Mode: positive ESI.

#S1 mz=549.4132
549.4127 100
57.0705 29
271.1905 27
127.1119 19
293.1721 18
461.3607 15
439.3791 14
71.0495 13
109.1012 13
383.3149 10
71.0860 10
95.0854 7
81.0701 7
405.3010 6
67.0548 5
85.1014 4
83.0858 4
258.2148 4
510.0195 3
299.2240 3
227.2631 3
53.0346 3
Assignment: Best ion formula, uncertain: C31H58NaO6+. RT = 13.1 min.
Assigned peaks: 57.0705 C4H9+ | 67.0548 C5H7+ | 71.0495 C4H7O+ | 71.0860 C5H11+ | 81.0701 C6H9+ | 83.0858 C6H11+ | 85.1014 C6H13+ | 95.0854 C7H11+ | 109.1012 C8H13+ | 127.1119 C8H15O+ | 271.1905 C15H27O4+ | 293.1721 C15H26NaO4+ | 439.3791 C27H51O4+ (C4H7NaO2 lost) | 461.3607 C27H50NaO4+ (C4H8O2 lost) | 549.4127 C31H58NaO6+ (precursor)

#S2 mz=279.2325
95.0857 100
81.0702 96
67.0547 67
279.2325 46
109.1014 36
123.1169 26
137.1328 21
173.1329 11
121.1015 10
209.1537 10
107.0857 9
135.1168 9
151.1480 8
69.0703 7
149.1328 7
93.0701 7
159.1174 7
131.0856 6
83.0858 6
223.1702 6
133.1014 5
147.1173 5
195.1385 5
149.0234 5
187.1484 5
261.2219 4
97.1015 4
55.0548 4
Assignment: Ion formula C18H31O2+; adduct and structure open. Likely class: Fatty Acyls. (p = 1.00). RT = 11.1 min.
Assigned peaks: 55.0548 C4H7+ | 67.0547 C5H7+ | 69.0703 C5H9+ | 81.0702 C6H9+ (C12H22O2 lost) | 83.0858 C6H11+ (C12H20O2 lost) | 93.0701 C7H9+ (C11H22O2 lost) | 95.0857 C7H11+ (C11H20O2 lost) | 97.1015 C7H13+ (C11H18O2 lost) | 107.0857 C8H11+ (C10H20O2 lost) | 109.1014 C8H13+ (C10H18O2 lost) | 121.1015 C9H13+ (C9H18O2 lost) | 123.1169 C9H15+ (C9H16O2 lost) | 131.0856 C10H11+ (C8H20O2 lost) | 133.1014 C10H13+ (C8H18O2 lost) | 135.1168 C10H15+ (C8H16O2 lost) | 137.1328 C10H17+ (C8H14O2 lost) | 147.1173 C11H15+ (C7H16O2 lost) | 149.1328 C11H17+ (C7H14O2 lost) | 151.1480 C11H19+ (C7H12O2 lost) | 195.1385 C12H19O2+ (C6H12 lost) | 209.1537 C13H21O2+ (C5H10 lost) | 223.1702 C14H23O2+ (C4H8 lost) | 261.2219 C18H29O+ (H2O lost) | 279.2325 C18H31O2+ (precursor)

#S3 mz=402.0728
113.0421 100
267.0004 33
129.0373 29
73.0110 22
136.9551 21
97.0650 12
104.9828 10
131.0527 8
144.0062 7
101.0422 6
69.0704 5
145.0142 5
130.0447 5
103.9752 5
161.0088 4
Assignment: Formula C16H14F3N3O4S ([M+H]+), rings plus double bonds: 10. No structure assigned. RT = 9.6 min.
Assigned peaks: 69.0704 C5H9+ | 73.0110 C3H5S+ | 97.0650 C6H9O+ | 101.0422 C5H9S+ | 113.0421 C6H9S+ | 129.0373 C6H9OS+ | 131.0527 C6H11OS+ | 144.0062 C6HF3N+ | 161.0088 C3H7F2O3S+ | 267.0004 C11H6FNO4S+•

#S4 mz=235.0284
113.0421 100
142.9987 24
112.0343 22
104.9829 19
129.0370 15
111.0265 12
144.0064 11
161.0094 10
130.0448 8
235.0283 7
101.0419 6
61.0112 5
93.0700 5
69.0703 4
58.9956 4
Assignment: Ion formula C9H15OS3+; adduct and structure open. (p = 0.94). RT = 8.9 min.
Structure candidates for C9H14OS3 [M+H]+, most likely first: Ajoene, C=CCSSC=CC[S+]([O-])CC=C (0.30) | other (0.70)
Assigned peaks: 58.9956 C2H3S+ (C7H12OS2 lost) | 61.0112 C2H5S+ (C7H10OS2 lost) | 69.0703 C5H9+ (C4H6OS3 lost) | 93.0700 C7H9+ (C2H6OS3 lost) | 101.0419 C5H9S+ (C4H6OS2 lost) | 104.9829 C3H5S2+ (C6H10OS lost) | 111.0265 C6H7S+ (C3H8OS2 lost) | 113.0421 C6H9S+ (C3H6OS2 lost) | 129.0370 C6H9OS+ (C3H6S2 lost) | 142.9987 C6H7S2+ (C3H8OS lost) | 161.0094 C6H9OS2+ (C3H6S lost) | 235.0283 C9H15OS3+ (precursor)

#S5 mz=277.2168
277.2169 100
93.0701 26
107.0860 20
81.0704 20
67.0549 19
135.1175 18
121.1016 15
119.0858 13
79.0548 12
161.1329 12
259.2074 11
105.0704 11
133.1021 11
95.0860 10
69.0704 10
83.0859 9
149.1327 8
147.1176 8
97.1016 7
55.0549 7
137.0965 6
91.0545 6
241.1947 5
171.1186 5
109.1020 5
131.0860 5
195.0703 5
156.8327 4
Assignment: Ion formula C18H29O2+; adduct and structure open. (p = 1.00). RT = 10.6 min.
Assigned peaks: 55.0549 C4H7+ | 67.0549 C5H7+ | 69.0704 C5H9+ | 79.0548 C6H7+ (C12H22O2 lost) | 81.0704 C6H9+ (C12H20O2 lost) | 83.0859 C6H11+ (C12H18O2 lost) | 91.0545 C7H7+ (C11H22O2 lost) | 93.0701 C7H9+ (C11H20O2 lost) | 95.0860 C7H11+ (C11H18O2 lost) | 97.1016 C7H13+ (C11H16O2 lost) | 105.0704 C8H9+ (C10H20O2 lost) | 107.0860 C8H11+ (C10H18O2 lost) | 109.1020 C8H13+ (C10H16O2 lost) | 119.0858 C9H11+ (C9H18O2 lost) | 121.1016 C9H13+ (C9H16O2 lost) | 131.0860 C10H11+ (C8H18O2 lost) | 133.1021 C10H13+ (C8H16O2 lost) | 135.1175 C10H15+ (C8H14O2 lost) | 137.0965 C9H13O+ (C9H16O lost) | 147.1176 C11H15+ (C7H14O2 lost) | 149.1327 C11H17+ (C7H12O2 lost) | 161.1329 C12H17+ (C6H12O2 lost) | 241.1947 C18H25+ (2 H2O lost) | 277.2169 C18H29O2+ (precursor)

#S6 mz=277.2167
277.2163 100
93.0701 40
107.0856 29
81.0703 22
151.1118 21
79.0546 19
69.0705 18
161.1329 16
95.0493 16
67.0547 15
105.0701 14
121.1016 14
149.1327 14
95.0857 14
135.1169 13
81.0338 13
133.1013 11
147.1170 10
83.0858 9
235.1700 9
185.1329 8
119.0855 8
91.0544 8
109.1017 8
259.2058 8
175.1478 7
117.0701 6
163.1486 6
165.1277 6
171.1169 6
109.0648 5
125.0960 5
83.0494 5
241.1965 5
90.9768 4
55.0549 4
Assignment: Ion formula C18H29O2+; adduct and structure open. (p = 1.00). RT = 11.3 min.
Assigned peaks: 55.0549 C4H7+ | 67.0547 C5H7+ | 69.0705 C5H9+ | 79.0546 C6H7+ (C12H22O2 lost) | 81.0338 C5H5O+ (C13H24O lost) | 81.0703 C6H9+ (C12H20O2 lost) | 83.0494 C5H7O+ (C13H22O lost) | 83.0858 C6H11+ (C12H18O2 lost) | 91.0544 C7H7+ (C11H22O2 lost) | 93.0701 C7H9+ (C11H20O2 lost) | 95.0493 C6H7O+ (C12H22O lost) | 95.0857 C7H11+ (C11H18O2 lost) | 105.0701 C8H9+ (C10H20O2 lost) | 107.0856 C8H11+ (C10H18O2 lost) | 109.0648 C7H9O+ (C11H20O lost) | 109.1017 C8H13+ (C10H16O2 lost) | 117.0701 C9H9+ (C9H20O2 lost) | 119.0855 C9H11+ (C9H18O2 lost) | 121.1016 C9H13+ (C9H16O2 lost) | 125.0960 C8H13O+ (C10H16O lost) | 133.1013 C10H13+ (C8H16O2 lost) | 135.1169 C10H15+ (C8H14O2 lost) | 147.1170 C11H15+ (C7H14O2 lost) | 149.1327 C11H17+ (C7H12O2 lost) | 151.1118 C10H15O+ (C8H14O lost) | 161.1329 C12H17+ (C6H12O2 lost) | 163.1486 C12H19+ (C6H10O2 lost) | 165.1277 C11H17O+ (C7H12O lost) | 175.1478 C13H19+ (C5H10O2 lost) | 235.1700 C15H23O2+ (C3H6 lost) | 259.2058 C18H27O+ (H2O lost) | 277.2163 C18H29O2+ (precursor)

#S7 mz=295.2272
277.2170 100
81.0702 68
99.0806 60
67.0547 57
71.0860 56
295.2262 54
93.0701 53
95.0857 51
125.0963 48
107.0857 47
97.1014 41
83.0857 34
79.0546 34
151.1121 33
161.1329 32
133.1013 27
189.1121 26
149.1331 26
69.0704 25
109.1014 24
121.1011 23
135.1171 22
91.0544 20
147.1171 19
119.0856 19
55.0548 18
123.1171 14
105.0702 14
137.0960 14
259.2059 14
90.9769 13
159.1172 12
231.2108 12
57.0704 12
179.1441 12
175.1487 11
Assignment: Ion formula C18H31O3+; adduct and structure open. (p = 1.00). RT = 10.5 min.
Assigned peaks: 55.0548 C4H7+ | 57.0704 C4H9+ | 67.0547 C5H7+ | 69.0704 C5H9+ | 71.0860 C5H11+ | 79.0546 C6H7+ | 81.0702 C6H9+ | 83.0857 C6H11+ | 91.0544 C7H7+ | 93.0701 C7H9+ | 95.0857 C7H11+ | 97.1014 C7H13+ (C11H18O3 lost) | 99.0806 C6H11O+ (C12H20O2 lost) | 105.0702 C8H9+ (C10H22O3 lost) | 107.0857 C8H11+ (C10H20O3 lost) | 109.1014 C8H13+ (C10H18O3 lost) | 119.0856 C9H11+ (C9H20O3 lost) | 121.1011 C9H13+ (C9H18O3 lost) | 123.1171 C9H15+ (C9H16O3 lost) | 125.0963 C8H13O+ (C10H18O2 lost) | 133.1013 C10H13+ (C8H18O3 lost) | 135.1171 C10H15+ (C8H16O3 lost) | 137.0960 C9H13O+ (C9H18O2 lost) | 147.1171 C11H15+ (C7H16O3 lost) | 149.1331 C11H17+ (C7H14O3 lost) | 151.1121 C10H15O+ (C8H16O2 lost) | 159.1172 C12H15+ (C6H16O3 lost) | 161.1329 C12H17+ (C6H14O3 lost) | 175.1487 C13H19+ (C5H12O3 lost) | 179.1441 C12H19O+ (C6H12O2 lost) | 231.2108 C17H27+ (CH2O2 + H2O lost) | 259.2059 C18H27O+ (2 H2O lost) | 277.2170 C18H29O2+ (H2O lost) | 295.2262 C18H31O3+ (precursor)

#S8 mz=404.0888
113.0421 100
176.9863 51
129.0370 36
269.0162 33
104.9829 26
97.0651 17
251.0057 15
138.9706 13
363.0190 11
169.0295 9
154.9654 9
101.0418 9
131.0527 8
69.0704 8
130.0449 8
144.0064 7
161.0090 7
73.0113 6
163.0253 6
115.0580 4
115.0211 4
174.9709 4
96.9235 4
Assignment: Level 4: C16H16F3N3O4S | [M+H]+. RT = 9.9 min.
Assigned peaks: 69.0704 C5H9+ | 73.0113 C3H5S+ | 97.0651 C6H9O+ | 101.0418 C5H9S+ | 113.0421 C6H9S+ | 115.0580 C6H11S+ | 131.0527 C6H11OS+ | 144.0064 C6HF3N+ | 161.0090 C3H7F2O3S+ | 269.0162 C11H8FNO4S+•

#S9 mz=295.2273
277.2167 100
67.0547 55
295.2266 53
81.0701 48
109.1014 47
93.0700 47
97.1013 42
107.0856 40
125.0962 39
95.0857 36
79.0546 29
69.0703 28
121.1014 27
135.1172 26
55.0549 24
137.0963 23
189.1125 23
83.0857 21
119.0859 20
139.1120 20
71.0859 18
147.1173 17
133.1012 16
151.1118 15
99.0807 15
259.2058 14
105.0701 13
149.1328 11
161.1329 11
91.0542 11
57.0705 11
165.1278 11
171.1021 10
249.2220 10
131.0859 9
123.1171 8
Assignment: Ion formula C18H31O3+; adduct and structure open. (p = 1.00). RT = 10.4 min.
Assigned peaks: 55.0549 C4H7+ | 57.0705 C4H9+ | 67.0547 C5H7+ | 69.0703 C5H9+ | 71.0859 C5H11+ | 79.0546 C6H7+ | 81.0701 C6H9+ | 83.0857 C6H11+ | 91.0542 C7H7+ | 93.0700 C7H9+ | 95.0857 C7H11+ | 97.1013 C7H13+ (C11H18O3 lost) | 99.0807 C6H11O+ (C12H20O2 lost) | 105.0701 C8H9+ (C10H22O3 lost) | 107.0856 C8H11+ (C10H20O3 lost) | 109.1014 C8H13+ (C10H18O3 lost) | 119.0859 C9H11+ (C9H20O3 lost) | 121.1014 C9H13+ (C9H18O3 lost) | 123.1171 C9H15+ (C9H16O3 lost) | 125.0962 C8H13O+ (C10H18O2 lost) | 131.0859 C10H11+ (C8H20O3 lost) | 133.1012 C10H13+ (C8H18O3 lost) | 135.1172 C10H15+ (C8H16O3 lost) | 137.0963 C9H13O+ (C9H18O2 lost) | 139.1120 C9H15O+ (C9H16O2 lost) | 147.1173 C11H15+ (C7H16O3 lost) | 149.1328 C11H17+ (C7H14O3 lost) | 151.1118 C10H15O+ (C8H16O2 lost) | 161.1329 C12H17+ (C6H14O3 lost) | 165.1278 C11H17O+ (C7H14O2 lost) | 171.1021 C9H15O3+ (C9H16 lost) | 249.2220 C17H29O+ (CH2O2 lost) | 259.2058 C18H27O+ (2 H2O lost) | 277.2167 C18H29O2+ (H2O lost) | 295.2266 C18H31O3+ (precursor)

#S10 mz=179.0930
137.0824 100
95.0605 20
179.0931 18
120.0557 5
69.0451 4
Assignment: Ion formula C8H11N4O+; adduct and structure open. (p = 1.00). RT = 15.2 min.
Assigned peaks: 69.0451 C3H5N2+ (C5H6N2O lost) | 95.0605 C5H7N2+ (C3H4N2O lost) | 120.0557 C6H6N3+ (C2H5NO lost) | 137.0824 C6H9N4+ (C2H2O lost) | 179.0931 C8H11N4O+ (precursor)

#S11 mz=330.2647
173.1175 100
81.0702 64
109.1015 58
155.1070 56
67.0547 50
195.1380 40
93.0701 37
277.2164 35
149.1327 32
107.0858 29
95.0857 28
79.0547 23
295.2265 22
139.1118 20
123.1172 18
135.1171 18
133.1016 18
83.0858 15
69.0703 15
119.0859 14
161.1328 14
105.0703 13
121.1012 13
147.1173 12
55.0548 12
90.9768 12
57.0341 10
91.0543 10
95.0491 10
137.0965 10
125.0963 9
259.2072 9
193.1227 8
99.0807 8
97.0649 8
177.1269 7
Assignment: Ion formula C18H36NO4+; adduct and structure open. (p = 1.00). RT = 10.6 min.
Assigned peaks: 55.0548 C4H7+ | 57.0341 C3H5O+ | 67.0547 C5H7+ | 69.0703 C5H9+ | 79.0547 C6H7+ | 81.0702 C6H9+ | 83.0858 C6H11+ | 91.0543 C7H7+ | 93.0701 C7H9+ | 95.0491 C6H7O+ | 95.0857 C7H11+ | 97.0649 C6H9O+ | 99.0807 C6H11O+ | 105.0703 C8H9+ | 107.0858 C8H11+ | 109.1015 C8H13+ | 119.0859 C9H11+ | 121.1012 C9H13+ | 123.1172 C9H15+ | 125.0963 C8H13O+ | 133.1016 C10H13+ (C8H23NO4 lost) | 135.1171 C10H15+ (C8H21NO4 lost) | 137.0965 C9H13O+ (C9H23NO3 lost) | 139.1118 C9H15O+ (C9H21NO3 lost) | 147.1173 C11H15+ (C7H21NO4 lost) | 149.1327 C11H17+ (C7H19NO4 lost) | 155.1070 C9H15O2+ (C9H21NO2 lost) | 161.1328 C12H17+ (C6H19NO4 lost) | 173.1175 C9H17O3+ (C9H19NO lost) | 177.1269 C12H17O+ (C6H19NO3 lost) | 277.2164 C18H29O2+ (2 H2O + NH3 lost) | 295.2265 C18H31O3+ (H2O + NH3 lost)

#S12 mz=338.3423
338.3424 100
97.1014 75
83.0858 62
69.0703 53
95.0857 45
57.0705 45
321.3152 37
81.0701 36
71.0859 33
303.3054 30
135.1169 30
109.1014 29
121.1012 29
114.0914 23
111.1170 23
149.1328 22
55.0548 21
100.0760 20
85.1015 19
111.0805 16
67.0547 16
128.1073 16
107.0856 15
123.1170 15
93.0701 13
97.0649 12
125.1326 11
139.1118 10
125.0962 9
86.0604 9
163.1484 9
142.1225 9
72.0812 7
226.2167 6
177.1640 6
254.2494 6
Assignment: Ion formula C22H44NO+; adduct and structure open. Likely class: Fatty Acyls. May be an in-source fragment. (p = 1.00). RT = 12.8 min.
Assigned peaks: 55.0548 C4H7+ | 57.0705 C4H9+ | 67.0547 C5H7+ | 69.0703 C5H9+ | 71.0859 C5H11+ | 72.0812 C4H10N+ | 81.0701 C6H9+ | 83.0858 C6H11+ | 85.1015 C6H13+ | 86.0604 C4H8NO+ | 93.0701 C7H9+ | 95.0857 C7H11+ | 97.0649 C6H9O+ | 97.1014 C7H13+ | 100.0760 C5H10NO+ | 107.0856 C8H11+ | 109.1014 C8H13+ | 111.0805 C7H11O+ | 111.1170 C8H15+ | 114.0914 C6H12NO+ | 121.1012 C9H13+ | 123.1170 C9H15+ | 125.0962 C8H13O+ | 125.1326 C9H17+ | 128.1073 C7H14NO+ | 135.1169 C10H15+ | 139.1118 C9H15O+ (C13H29N lost) | 142.1225 C8H16NO+ (C14H28 lost) | 149.1328 C11H17+ (C11H27NO lost) | 163.1484 C12H19+ (C10H25NO lost) | 177.1640 C13H21+ (C9H23NO lost) | 226.2167 C14H28NO+ (C8H16 lost) | 303.3054 C22H39+ (H2O + NH3 lost) | 321.3152 C22H41O+ (NH3 lost) | 338.3424 C22H44NO+ (precursor)

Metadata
Acquired on: Q Exactive
Study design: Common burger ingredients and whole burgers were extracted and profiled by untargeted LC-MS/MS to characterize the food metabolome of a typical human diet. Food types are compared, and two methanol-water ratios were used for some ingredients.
Sample: material: Onions; extract: methanol-water 1:1; method: reverse phase C18, positive ESI, Q Exactive
Data set: Burger ingredients common human diet
